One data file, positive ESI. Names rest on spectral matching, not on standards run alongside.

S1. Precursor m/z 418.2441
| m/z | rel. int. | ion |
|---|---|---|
| 83.0493 | 52 | C5H7O+ |
| 101.0598 | 208 | C5H9O2+ |
| 111.0441 | 483 | C6H7O2+ |
| 129.0547 | 550 | C6H9O3+ |
| 147.0653 | 287 | C6H11O4+ |
| 183.1017 | 247 | C10H15O3+ |
| 201.1122 | 999 | C10H17O4+ |
| 255.1594 | 53 | C14H23O4+ |
| 329.1602 | 117 |  |
| 365.0847 | 37 |  |
| 383.0957 | 32 |  |
| 401.2172 | 281 | C20H33O8+ (loss of NH3) |
ID: Tentative: (AA-BD)2 cylic (C20H32O8, [M+NH4]+), O=C1CCCCC(=O)OCCCCOC(=O)CCCCC(=O)OCCCCO1, or a close isomer. Observed at 0.9 min.

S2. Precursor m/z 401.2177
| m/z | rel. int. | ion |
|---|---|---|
| 83.0493 | 88 | C5H7O+ |
| 101.0598 | 391 | C5H9O2+ |
| 111.0441 | 705 | C6H7O2+ |
| 129.0547 | 708 | C6H9O3+ |
| 147.0653 | 413 | C6H11O4+ |
| 183.1016 | 329 | C10H15O3+ |
| 201.1122 | 999 | C10H17O4+ |
| 255.1588 | 78 | C14H23O4+ |
| 329.1602 | 31 |  |
| 401.2197 | 63 | C20H33O8+ precursor |
ID: The ion is C20H33O8+. Likely class: Carboxylic acids and derivatives. Observed at 0.9 min.

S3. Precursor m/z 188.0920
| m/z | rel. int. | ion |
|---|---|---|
| 82.0655 | 99 | C5H8N+ |
| 83.0494 | 268 | C5H7O+ |
| 84.0446 | 570 | C4H6NO+ |
| 85.0285 | 134 | C4H5O2+ |
| 86.0603 | 152 | C4H8NO+ |
| 96.0444 | 89 | C5H6NO+ (loss of C3H8O3) |
| 98.0601 | 94 | C5H8NO+ (loss of C3H6O3) |
| 100.0759 | 104 | C5H10NO+ (loss of C3H4O3) |
| 110.0601 | 220 | C6H8NO+ (loss of C2H6O3) |
| 111.0441 | 545 | C6H7O2+ (loss of C2H7NO2) |
| 111.0806 | 68 | C7H11O+ (loss of CH3NO3) |
| 114.0550 | 147 | C5H8NO2+ (loss of C3H6O2) |
| 125.0960 | 84 |  |
| 126.0550 | 517 | C6H8NO2+ (loss of C2H6O2) |
| 128.0707 | 999 | C6H10NO2+ (loss of C2H4O2) |
| 142.0864 | 200 | C7H12NO2+ (loss of CH2O2) |
| 146.0814 | 312 | C6H12NO3+ (loss of C2H2O) |
| 152.0707 | 141 | C8H10NO2+ (loss of 2 H2O) |
| 156.0652 | 75 | C7H10NO3+ (loss of CH4O) |
| 165.0152 | 95 |  |
| 170.0812 | 442 | C8H12NO3+ (loss of H2O) |
| 188.0918 | 271 | C8H14NO4+ precursor |
ID: The ion is C8H14NO4+. Likely class: Organooxygen compounds. Observed at 0.8 min.

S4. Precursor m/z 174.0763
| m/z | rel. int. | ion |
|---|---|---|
| 82.0653 | 56 | C5H8N+ (loss of C2H4O4) |
| 86.0602 | 42 | C4H8NO+ (loss of C3H4O3) |
| 96.0444 | 52 | C5H6NO+ (loss of C2H6O3) |
| 100.0393 | 45 | C4H6NO2+ (loss of C3H6O2) |
| 110.0602 | 43 | C6H8NO+ (loss of CH2O2 + H2O) |
| 114.0552 | 86 | C5H8NO2+ (loss of C2H4O2) |
| 114.0914 | 999 |  |
| 128.0707 | 263 | C6H10NO2+ (loss of CH2O2) |
| 132.0656 | 182 | C5H10NO3+ (loss of C2H2O) |
| 142.0500 | 55 | C6H8NO3+ (loss of CH4O) |
| 142.0864 | 115 |  |
| 146.0601 | 34 |  |
| 156.0656 | 77 | C7H10NO3+ (loss of H2O) |
| 174.0793 | 38 |  |
ID: Likely formula C7H11NO4 ([M+H]+, ion C7H12NO4+). Observed at 0.9 min.

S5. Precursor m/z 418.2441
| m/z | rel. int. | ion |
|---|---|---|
| 83.0493 | 44 | C5H7O+ |
| 101.0598 | 182 | C5H9O2+ |
| 111.0442 | 452 | C6H7O2+ |
| 129.0547 | 499 | C6H9O3+ |
| 147.0653 | 291 | C6H11O4+ |
| 183.1017 | 245 | C10H15O3+ |
| 201.1123 | 999 | C10H17O4+ |
| 255.1595 | 59 | C14H23O4+ |
| 311.1495 | 34 |  |
| 329.1599 | 109 |  |
| 401.2174 | 281 | C20H33O8+ (loss of NH3) |
ID: Tentative: (AA-BD)2 cylic (C20H32O8, [M+NH4]+), O=C1CCCCC(=O)OCCCCOC(=O)CCCCC(=O)OCCCCO1, or a close isomer. Observed at 0.8 min.

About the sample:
Source given for the study: environmental samples
Acquired on: Q Exactive
Study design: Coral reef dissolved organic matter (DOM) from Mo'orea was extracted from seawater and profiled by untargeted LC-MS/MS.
Method: Q Exactive LC-MS/MS, PPL extract
Material: seawater DOM (PPL extract)
Setting: coral reef, Mo'orea
Data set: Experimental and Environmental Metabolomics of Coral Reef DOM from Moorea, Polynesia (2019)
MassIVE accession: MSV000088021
